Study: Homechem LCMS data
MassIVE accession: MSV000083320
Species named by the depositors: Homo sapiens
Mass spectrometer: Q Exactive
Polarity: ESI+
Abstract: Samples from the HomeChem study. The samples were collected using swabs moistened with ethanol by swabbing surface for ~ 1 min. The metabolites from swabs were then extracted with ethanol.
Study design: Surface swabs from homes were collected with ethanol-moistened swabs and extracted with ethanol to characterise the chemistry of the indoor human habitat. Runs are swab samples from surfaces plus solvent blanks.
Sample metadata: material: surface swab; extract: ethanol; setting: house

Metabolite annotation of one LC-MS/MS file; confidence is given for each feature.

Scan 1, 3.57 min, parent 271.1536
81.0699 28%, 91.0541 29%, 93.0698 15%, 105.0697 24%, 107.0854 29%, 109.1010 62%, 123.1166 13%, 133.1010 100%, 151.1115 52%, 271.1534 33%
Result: Ion formula C14H23O5+; adduct and structure open.
Peak formulas, by exact mass: 81.0699 C6H9+; 91.0541 C7H7+; 93.0698 C7H9+; 105.0697 C8H9+; 107.0854 C8H11+; 109.1010 C8H13+; 123.1166 C9H15+; 133.1010 C10H13+; 151.1115 C10H15O+; 271.1534 C14H23O5+ precursor

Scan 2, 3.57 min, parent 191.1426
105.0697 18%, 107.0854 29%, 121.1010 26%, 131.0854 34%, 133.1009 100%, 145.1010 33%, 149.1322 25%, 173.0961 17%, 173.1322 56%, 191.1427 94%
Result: Ion formula C13H19O+; adduct and structure open.
Peak formulas, by exact mass: 105.0697 C8H9+; 107.0854 C8H11+; 121.1010 C9H13+; 131.0854 C10H11+; 133.1009 C10H13+; 145.1010 C11H13+; 149.1322 C11H17+; 173.1322 C13H17+; 191.1427 C13H19O+ precursor

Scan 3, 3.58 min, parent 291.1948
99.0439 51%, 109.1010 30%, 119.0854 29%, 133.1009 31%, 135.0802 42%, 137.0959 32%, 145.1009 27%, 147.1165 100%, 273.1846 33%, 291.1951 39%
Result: C18H27O3+; most likely C18H26O3 as [M+H]+. No structure assigned.
Peak formulas, by exact mass: 99.0439 C5H7O2+; 109.1010 C8H13+; 119.0854 C9H11+; 133.1009 C10H13+; 137.0959 C9H13O+; 145.1009 C11H13+; 147.1165 C11H15+; 273.1846 C18H25O2+; 291.1951 C18H27O3+ precursor

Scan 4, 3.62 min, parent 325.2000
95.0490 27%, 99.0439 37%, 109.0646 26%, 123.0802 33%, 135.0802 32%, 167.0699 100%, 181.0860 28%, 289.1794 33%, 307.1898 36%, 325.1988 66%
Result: Ion formula C18H29O5+; adduct and structure open.
Peak formulas, by exact mass: 95.0490 C6H7O+; 99.0439 C5H7O2+; 109.0646 C7H9O+; 123.0802 C8H11O+; 167.0699 C9H11O3+; 181.0860 C10H13O3+; 289.1794 C18H25O3+; 307.1898 C18H27O4+; 325.1988 C18H29O5+ precursor

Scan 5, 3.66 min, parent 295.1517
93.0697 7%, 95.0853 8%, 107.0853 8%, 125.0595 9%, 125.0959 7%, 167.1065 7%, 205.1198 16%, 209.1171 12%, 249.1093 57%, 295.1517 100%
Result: Ion formula C14H24NaO5+; adduct and structure open. Another ion of the same compound would help confirm this.
Peak formulas, by exact mass: 93.0697 C7H9+; 95.0853 C7H11+; 107.0853 C8H11+; 125.0595 C7H9O2+; 167.1065 C10H15O2+; 205.1198 C11H18NaO2+; 209.1171 C12H17O3+; 249.1093 C12H18NaO4+; 295.1517 C14H24NaO5+ precursor

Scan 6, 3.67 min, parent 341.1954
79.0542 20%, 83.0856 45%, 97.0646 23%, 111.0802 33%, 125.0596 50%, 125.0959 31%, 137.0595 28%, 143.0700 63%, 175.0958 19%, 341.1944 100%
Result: Ion formula C18H29O6+; adduct and structure open.
Peak formulas, by exact mass: 79.0542 C6H7+; 83.0856 C6H11+; 97.0646 C6H9O+; 111.0802 C7H11O+; 125.0596 C7H9O2+; 137.0595 C8H9O2+; 143.0700 C7H11O3+; 175.0958 C8H15O4+; 341.1944 C18H29O6+ precursor

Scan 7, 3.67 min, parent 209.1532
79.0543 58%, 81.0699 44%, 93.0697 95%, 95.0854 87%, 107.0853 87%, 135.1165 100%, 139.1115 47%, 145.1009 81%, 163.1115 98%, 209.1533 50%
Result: Ion formula C13H21O2+; adduct and structure open.
Peak formulas, by exact mass: 79.0543 C6H7+; 81.0699 C6H9+; 93.0697 C7H9+; 95.0854 C7H11+; 107.0853 C8H11+; 135.1165 C10H15+; 139.1115 C9H15O+; 145.1009 C11H13+; 163.1115 C11H15O+; 209.1533 C13H21O2+ precursor

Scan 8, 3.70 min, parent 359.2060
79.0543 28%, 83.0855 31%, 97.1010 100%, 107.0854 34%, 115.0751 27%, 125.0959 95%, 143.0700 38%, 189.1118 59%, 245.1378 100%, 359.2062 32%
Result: Tentative composition C18H31O7+. Another ion of the same compound would help confirm this.
Peak formulas, by exact mass: 79.0543 C6H7+; 83.0855 C6H11+; 97.1010 C7H13+; 107.0854 C8H11+; 115.0751 C6H11O2+; 143.0700 C7H11O3+; 189.1118 C9H17O4+; 245.1378 C12H21O5+; 359.2062 C18H31O7+ precursor

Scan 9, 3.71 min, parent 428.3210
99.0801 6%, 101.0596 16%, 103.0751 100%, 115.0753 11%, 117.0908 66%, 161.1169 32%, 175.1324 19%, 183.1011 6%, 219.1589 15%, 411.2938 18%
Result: C20H46NO8+; most likely C20H42O8 as [M+NH4]+. No structure assigned.
Peak formulas, by exact mass: 99.0801 C6H11O+; 101.0596 C5H9O2+; 103.0751 C5H11O2+; 115.0753 C6H11O2+; 117.0908 C6H13O2+; 161.1169 C8H17O3+; 175.1324 C9H19O3+; 183.1011 C10H15O3+; 219.1589 C11H23O4+; 411.2938 C20H43O8+

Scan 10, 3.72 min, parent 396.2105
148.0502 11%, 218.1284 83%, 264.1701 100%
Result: Not annotated.

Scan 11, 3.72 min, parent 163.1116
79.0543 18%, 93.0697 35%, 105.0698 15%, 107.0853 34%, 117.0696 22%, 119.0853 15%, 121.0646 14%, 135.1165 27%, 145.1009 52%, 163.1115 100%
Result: Ion formula C11H15O+; adduct and structure open.
Peak formulas, by exact mass: 79.0543 C6H7+; 93.0697 C7H9+; 105.0698 C8H9+; 107.0853 C8H11+; 117.0696 C9H9+; 119.0853 C9H11+; 121.0646 C8H9O+; 135.1165 C10H15+; 145.1009 C11H13+; 163.1115 C11H15O+ precursor

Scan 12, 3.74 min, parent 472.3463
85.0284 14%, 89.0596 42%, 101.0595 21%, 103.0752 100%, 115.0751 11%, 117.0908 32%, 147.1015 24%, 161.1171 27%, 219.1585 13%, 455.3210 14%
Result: C22H50NO9+; most likely C22H46O9 as [M+NH4]+. No structure assigned. Class: Organooxygen compounds.
Candidates for C22H46O9 [M+NH4]+, with the chance of each: OCCCOCCCOCCCOCCCOCCCOCCCOCCOCCO (in silico), p=0.09; CC(CO)OCC(C)OCC(C)OCC(C)OCC(C)OCC(C)OCCOCCO (in silico), p=0.03; other, p=0.88
Peak formulas, by exact mass: 85.0284 C4H5O2+; 89.0596 C4H9O2+; 101.0595 C5H9O2+; 103.0752 C5H11O2+; 115.0751 C6H11O2+; 117.0908 C6H13O2+; 147.1015 C7H15O3+; 161.1171 C8H17O3+; 219.1585 C11H23O4+; 455.3210 C22H47O9+

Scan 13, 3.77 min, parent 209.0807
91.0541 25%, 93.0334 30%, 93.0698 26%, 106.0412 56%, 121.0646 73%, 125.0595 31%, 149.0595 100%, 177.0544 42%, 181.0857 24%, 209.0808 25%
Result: Ion formula C11H13O4+; adduct and structure open.
Peak formulas, by exact mass: 91.0541 C7H7+; 93.0334 C6H5O+; 93.0698 C7H9+; 106.0412 C7H6O+•; 121.0646 C8H9O+; 125.0595 C7H9O2+; 149.0595 C9H9O2+; 177.0544 C10H9O3+; 181.0857 C10H13O3+; 209.0808 C11H13O4+ precursor

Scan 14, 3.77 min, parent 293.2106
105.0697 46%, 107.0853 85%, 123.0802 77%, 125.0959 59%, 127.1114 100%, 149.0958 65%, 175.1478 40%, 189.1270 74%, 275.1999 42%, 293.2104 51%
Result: Ion formula C18H29O3+; adduct and structure open. May be an in-source fragment.
Peak formulas, by exact mass: 105.0697 C8H9+; 107.0853 C8H11+; 123.0802 C8H11O+; 127.1114 C8H15O+; 149.0958 C10H13O+; 175.1478 C13H19+; 189.1270 C13H17O+; 275.1999 C18H27O2+; 293.2104 C18H29O3+ precursor

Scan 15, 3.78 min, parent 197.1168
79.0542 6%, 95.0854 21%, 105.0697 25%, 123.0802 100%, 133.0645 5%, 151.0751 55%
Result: Ion formula C11H17O3+; adduct and structure open.
Peak formulas, by exact mass: 79.0542 C6H7+; 95.0854 C7H11+; 105.0697 C8H9+; 123.0802 C8H11O+; 133.0645 C9H9O+; 151.0751 C9H11O2+

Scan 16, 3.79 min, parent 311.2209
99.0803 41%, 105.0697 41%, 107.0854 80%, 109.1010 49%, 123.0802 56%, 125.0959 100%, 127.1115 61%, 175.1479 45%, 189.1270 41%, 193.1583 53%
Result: Ion formula C18H31O4+; adduct and structure open.
Peak formulas, by exact mass: 99.0803 C6H11O+; 105.0697 C8H9+; 107.0854 C8H11+; 109.1010 C8H13+; 123.0802 C8H11O+; 127.1115 C8H15O+; 175.1479 C13H19+; 193.1583 C13H21O+

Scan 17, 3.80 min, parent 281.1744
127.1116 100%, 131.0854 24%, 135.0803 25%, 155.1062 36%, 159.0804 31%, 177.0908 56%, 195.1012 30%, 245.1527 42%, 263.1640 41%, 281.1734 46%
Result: Ion formula C16H25O4+; adduct and structure open.
Peak formulas, by exact mass: 127.1116 C8H15O+; 131.0854 C10H11+; 155.1062 C9H15O2+; 177.0908 C11H13O2+; 195.1012 C11H15O3+; 245.1527 C16H21O2+; 263.1640 C16H23O3+; 281.1734 C16H25O4+ precursor

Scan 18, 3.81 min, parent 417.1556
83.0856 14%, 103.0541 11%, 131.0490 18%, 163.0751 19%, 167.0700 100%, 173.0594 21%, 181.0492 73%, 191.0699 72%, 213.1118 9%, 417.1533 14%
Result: Ion formula C22H25O8+; adduct and structure open. Class: Furanoid lignans.
Peak formulas, by exact mass: 83.0856 C6H11+; 103.0541 C8H7+; 131.0490 C9H7O+; 163.0751 C10H11O2+; 167.0700 C9H11O3+; 173.0594 C11H9O2+; 181.0492 C9H9O4+; 191.0699 C11H11O3+; 213.1118 C11H17O4+; 417.1533 C22H25O8+ precursor

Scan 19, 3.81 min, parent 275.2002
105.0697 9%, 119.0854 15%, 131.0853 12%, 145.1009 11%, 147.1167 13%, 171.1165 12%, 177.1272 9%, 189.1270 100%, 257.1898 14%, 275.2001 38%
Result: Ion formula C18H27O2+; adduct and structure open.
Peak formulas, by exact mass: 105.0697 C8H9+; 119.0854 C9H11+; 131.0853 C10H11+; 145.1009 C11H13+; 147.1167 C11H15+; 171.1165 C13H15+; 177.1272 C12H17O+; 189.1270 C13H17O+; 257.1898 C18H25O+; 275.2001 C18H27O2+ precursor

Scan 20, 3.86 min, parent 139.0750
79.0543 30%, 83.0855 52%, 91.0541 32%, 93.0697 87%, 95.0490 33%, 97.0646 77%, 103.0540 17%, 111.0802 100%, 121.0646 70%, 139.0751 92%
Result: Ion formula C8H11O2+; adduct and structure open.
Peak formulas, by exact mass: 79.0543 C6H7+; 83.0855 C6H11+; 91.0541 C7H7+; 93.0697 C7H9+; 95.0490 C6H7O+; 97.0646 C6H9O+; 103.0540 C8H7+; 111.0802 C7H11O+; 121.0646 C8H9O+; 139.0751 C8H11O2+ precursor

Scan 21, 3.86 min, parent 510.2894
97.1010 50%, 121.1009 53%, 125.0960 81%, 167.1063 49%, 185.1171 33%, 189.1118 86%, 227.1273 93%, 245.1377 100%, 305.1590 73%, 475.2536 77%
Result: C23H44NO11+; most likely C23H40O11 as [M+NH4]+. No structure assigned.
Peak formulas, by exact mass: 97.1010 C7H13+; 121.1009 C9H13+; 167.1063 C10H15O2+; 185.1171 C10H17O3+; 189.1118 C9H17O4+; 227.1273 C12H19O4+; 245.1377 C12H21O5+; 305.1590 C14H25O7+; 475.2536 C23H39O10+

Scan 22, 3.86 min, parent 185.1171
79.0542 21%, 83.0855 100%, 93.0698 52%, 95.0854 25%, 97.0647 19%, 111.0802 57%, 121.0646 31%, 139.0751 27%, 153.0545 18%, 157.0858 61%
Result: Ion formula C10H17O3+; adduct and structure open. May be an in-source fragment.
Peak formulas, by exact mass: 79.0542 C6H7+; 83.0855 C6H11+; 93.0698 C7H9+; 95.0854 C7H11+; 97.0647 C6H9O+; 111.0802 C7H11O+; 121.0646 C8H9O+; 139.0751 C8H11O2+; 157.0858 C8H13O3+

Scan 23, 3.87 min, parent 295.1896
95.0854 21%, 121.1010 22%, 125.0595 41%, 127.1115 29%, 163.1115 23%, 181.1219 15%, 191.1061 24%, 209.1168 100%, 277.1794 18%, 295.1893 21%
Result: C17H27O4+; most likely C17H26O4 as [M+H]+. No structure assigned.
Peak formulas, by exact mass: 95.0854 C7H11+; 121.1010 C9H13+; 125.0595 C7H9O2+; 127.1115 C8H15O+; 163.1115 C11H15O+; 181.1219 C11H17O2+; 191.1061 C12H15O2+; 209.1168 C12H17O3+; 277.1794 C17H25O3+; 295.1893 C17H27O4+ precursor

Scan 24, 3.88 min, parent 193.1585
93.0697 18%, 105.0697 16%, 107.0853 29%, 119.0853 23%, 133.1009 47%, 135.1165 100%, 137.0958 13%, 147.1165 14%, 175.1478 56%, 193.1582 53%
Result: C13H21O+; most likely C13H20O as [M+H]+. No structure assigned.
Candidates for C13H20O [M+H]+, with the chance of each: Ionone, CC(=O)C=CC1C(C)=CCCC1(C)C, p=0.10; 1-(3-methyl-6-prop-1-en-2-ylcyclohex-2-en-1-yl)propan-2-one, C=C(C)C1CCC(C)=CC1CC(C)=O, p=0.05; pseudoionone, CC(=O)C=CC=C(C)CCC=C(C)C, p=0.04; other, p=0.81
Peak formulas, by exact mass: 93.0697 C7H9+; 105.0697 C8H9+; 107.0853 C8H11+; 119.0853 C9H11+; 133.1009 C10H13+; 135.1165 C10H15+; 137.0958 C9H13O+; 147.1165 C11H15+; 175.1478 C13H19+; 193.1582 C13H21O+ precursor

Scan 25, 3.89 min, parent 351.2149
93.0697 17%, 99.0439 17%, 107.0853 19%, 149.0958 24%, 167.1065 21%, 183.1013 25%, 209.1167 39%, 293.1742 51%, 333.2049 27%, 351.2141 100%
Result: Ion formula C20H31O5+; adduct and structure open.
Peak formulas, by exact mass: 93.0697 C7H9+; 99.0439 C5H7O2+; 107.0853 C8H11+; 149.0958 C10H13O+; 167.1065 C10H15O2+; 183.1013 C10H15O3+; 209.1167 C12H17O3+; 293.1742 C17H25O4+; 333.2049 C20H29O4+; 351.2141 C20H31O5+ precursor

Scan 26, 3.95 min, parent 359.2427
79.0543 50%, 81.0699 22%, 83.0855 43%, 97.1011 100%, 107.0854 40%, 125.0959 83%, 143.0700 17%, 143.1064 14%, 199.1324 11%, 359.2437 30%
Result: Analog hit: Dibutyl nonanedioate | CCCCOC(=O)CCCCCCCC(=O)OCCCC | [M+H]+ | delta +58.0055 | +C2H2O2. (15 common, 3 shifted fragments) Formula C19H34O6, [M+H]+. The scaffold is a hypothesis.
Peak formulas, by exact mass: 79.0543 C6H7+; 81.0699 C6H9+; 83.0855 C6H11+; 97.1011 C7H13+; 107.0854 C8H11+; 143.0700 C7H11O3+; 143.1064 C8H15O2+; 359.2437 C19H35O6+ precursor

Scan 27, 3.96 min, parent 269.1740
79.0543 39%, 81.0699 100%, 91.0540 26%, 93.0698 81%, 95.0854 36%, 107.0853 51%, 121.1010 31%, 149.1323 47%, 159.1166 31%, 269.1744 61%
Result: Level 3: related to the [M+H-H2O]+ ion of Dodecanedioic acid, O=C(O)CCCCCCCCCCC(=O)O, with +C3H4O (+56.0262 Da). (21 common, 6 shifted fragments) Ion formula C15H25O4+. The formula is firmer than the structure.
Peak formulas, by exact mass: 79.0543 C6H7+; 81.0699 C6H9+; 91.0540 C7H7+; 93.0698 C7H9+; 95.0854 C7H11+; 107.0853 C8H11+; 121.1010 C9H13+; 149.1323 C11H17+; 159.1166 C12H15+; 269.1744 C15H25O4+ precursor

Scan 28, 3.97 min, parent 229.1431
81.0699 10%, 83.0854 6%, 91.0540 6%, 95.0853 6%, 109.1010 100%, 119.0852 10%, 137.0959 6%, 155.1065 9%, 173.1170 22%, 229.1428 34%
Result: C12H21O4+; most likely C12H20O4 as [M+H]+. No structure assigned.
Peak formulas, by exact mass: 81.0699 C6H9+; 83.0854 C6H11+; 91.0540 C7H7+; 95.0853 C7H11+; 109.1010 C8H13+; 119.0852 C9H11+; 137.0959 C9H13O+; 155.1065 C9H15O2+; 173.1170 C9H17O3+; 229.1428 C12H21O4+ precursor

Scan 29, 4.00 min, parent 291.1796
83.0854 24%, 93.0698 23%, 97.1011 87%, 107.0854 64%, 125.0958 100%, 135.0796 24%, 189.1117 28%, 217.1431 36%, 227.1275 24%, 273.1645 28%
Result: C14H27O6+; most likely C14H26O6 as [M+H]+. No structure assigned.
Peak formulas, by exact mass: 83.0854 C6H11+; 93.0698 C7H9+; 97.1011 C7H13+; 107.0854 C8H11+; 189.1117 C9H17O4+; 217.1431 C11H21O4+; 227.1275 C12H19O4+

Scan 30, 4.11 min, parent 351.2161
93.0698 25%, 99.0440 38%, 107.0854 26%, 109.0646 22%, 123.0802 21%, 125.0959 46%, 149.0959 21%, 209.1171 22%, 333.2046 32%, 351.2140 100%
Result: Not annotated.

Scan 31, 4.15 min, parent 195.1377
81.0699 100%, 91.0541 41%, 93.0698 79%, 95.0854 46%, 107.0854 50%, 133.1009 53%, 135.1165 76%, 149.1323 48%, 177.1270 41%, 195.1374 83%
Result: Ion formula C12H19O2+; adduct and structure open.
Peak formulas, by exact mass: 81.0699 C6H9+; 91.0541 C7H7+; 93.0698 C7H9+; 95.0854 C7H11+; 107.0854 C8H11+; 133.1009 C10H13+; 135.1165 C10H15+; 149.1323 C11H17+; 177.1270 C12H17O+; 195.1374 C12H19O2+ precursor

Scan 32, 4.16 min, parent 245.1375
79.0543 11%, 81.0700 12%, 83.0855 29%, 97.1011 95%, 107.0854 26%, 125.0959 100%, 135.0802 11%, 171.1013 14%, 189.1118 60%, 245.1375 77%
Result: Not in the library, but it fragments like Diethyl 2-methyl-3-oxosuccinate (CCOC(=O)C(=O)C(C)C(=O)OCC) offset by +42.0470 = +C3H6. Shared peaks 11, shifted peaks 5. Ion C12H21O5+, neutral C12H20O5. The link is tentative.
Peak formulas, by exact mass: 79.0543 C6H7+; 81.0700 C6H9+; 83.0855 C6H11+; 97.1011 C7H13+; 107.0854 C8H11+; 171.1013 C9H15O3+; 189.1118 C9H17O4+; 245.1375 C12H21O5+ precursor

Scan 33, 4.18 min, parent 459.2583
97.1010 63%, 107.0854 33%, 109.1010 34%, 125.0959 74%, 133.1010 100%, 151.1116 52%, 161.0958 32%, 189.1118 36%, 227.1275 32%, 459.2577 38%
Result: Tentative composition C23H39O9+.
Peak formulas, by exact mass: 97.1010 C7H13+; 107.0854 C8H11+; 109.1010 C8H13+; 133.1010 C10H13+; 151.1116 C10H15O+; 161.0958 C11H13O+; 189.1118 C9H17O4+; 227.1275 C12H19O4+; 459.2577 C23H39O9+ precursor

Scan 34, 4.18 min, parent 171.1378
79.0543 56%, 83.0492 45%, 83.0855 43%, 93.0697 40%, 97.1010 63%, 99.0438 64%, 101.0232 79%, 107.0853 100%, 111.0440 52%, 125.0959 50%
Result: C10H19O2+; most likely C10H18O2 as [M+H]+. No structure assigned.
Peak formulas, by exact mass: 79.0543 C6H7+; 83.0492 C5H7O+; 83.0855 C6H11+; 93.0697 C7H9+; 97.1010 C7H13+; 99.0438 C5H7O2+; 107.0853 C8H11+

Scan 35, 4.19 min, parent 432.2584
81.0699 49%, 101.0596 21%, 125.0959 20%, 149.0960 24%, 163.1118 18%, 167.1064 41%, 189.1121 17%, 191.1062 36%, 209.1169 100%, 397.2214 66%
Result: C21H38NO8+; most likely C21H34O8 as [M+NH4]+. No structure assigned.
Peak formulas, by exact mass: 81.0699 C6H9+; 101.0596 C5H9O2+; 149.0960 C10H13O+; 163.1118 C11H15O+; 167.1064 C10H15O2+; 189.1121 C9H17O4+; 191.1062 C12H15O2+; 209.1169 C12H17O3+; 397.2214 C21H33O7+

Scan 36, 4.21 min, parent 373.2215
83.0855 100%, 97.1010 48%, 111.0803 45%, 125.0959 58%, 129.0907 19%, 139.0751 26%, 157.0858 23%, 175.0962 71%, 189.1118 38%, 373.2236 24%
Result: Tentative composition C19H33O7+. Another ion of the same compound would help confirm this.
Peak formulas, by exact mass: 83.0855 C6H11+; 97.1010 C7H13+; 111.0803 C7H11O+; 129.0907 C7H13O2+; 139.0751 C8H11O2+; 157.0858 C8H13O3+; 175.0962 C8H15O4+; 189.1118 C9H17O4+; 373.2236 C19H33O7+ precursor

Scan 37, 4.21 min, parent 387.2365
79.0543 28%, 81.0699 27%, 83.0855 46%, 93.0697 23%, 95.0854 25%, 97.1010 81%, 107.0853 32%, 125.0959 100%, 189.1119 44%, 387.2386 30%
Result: C20H35O7+; most likely C20H34O7 as [M+H]+. No structure assigned.
Candidates for C20H34O7 [M+H]+, with the chance of each: CCOC(=O)CCCCCCCC(=O)OC(=O)CCCCCCCC(=O)O (in silico), p=0.14; other, p=0.86
Peak formulas, by exact mass: 79.0543 C6H7+; 81.0699 C6H9+; 83.0855 C6H11+; 93.0697 C7H9+; 95.0854 C7H11+; 97.1010 C7H13+; 107.0853 C8H11+; 189.1119 C9H17O4+; 387.2386 C20H35O7+ precursor

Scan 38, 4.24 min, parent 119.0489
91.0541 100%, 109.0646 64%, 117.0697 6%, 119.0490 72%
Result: Ion formula C8H7O+; adduct and structure open.
Candidates, with the chance of each: Phenylacetic acid, O=C(O)Cc1ccccc1 as [M+H-H2O]+, p=0.30; 4-ethenylidenecyclohexa-2,5-dien-1-one, C=C=C1C=CC(=O)C=C1 as [M+H]+, p=0.04; other, p=0.66
Peak formulas, by exact mass: 91.0541 C7H7+; 119.0490 C8H7O+ precursor
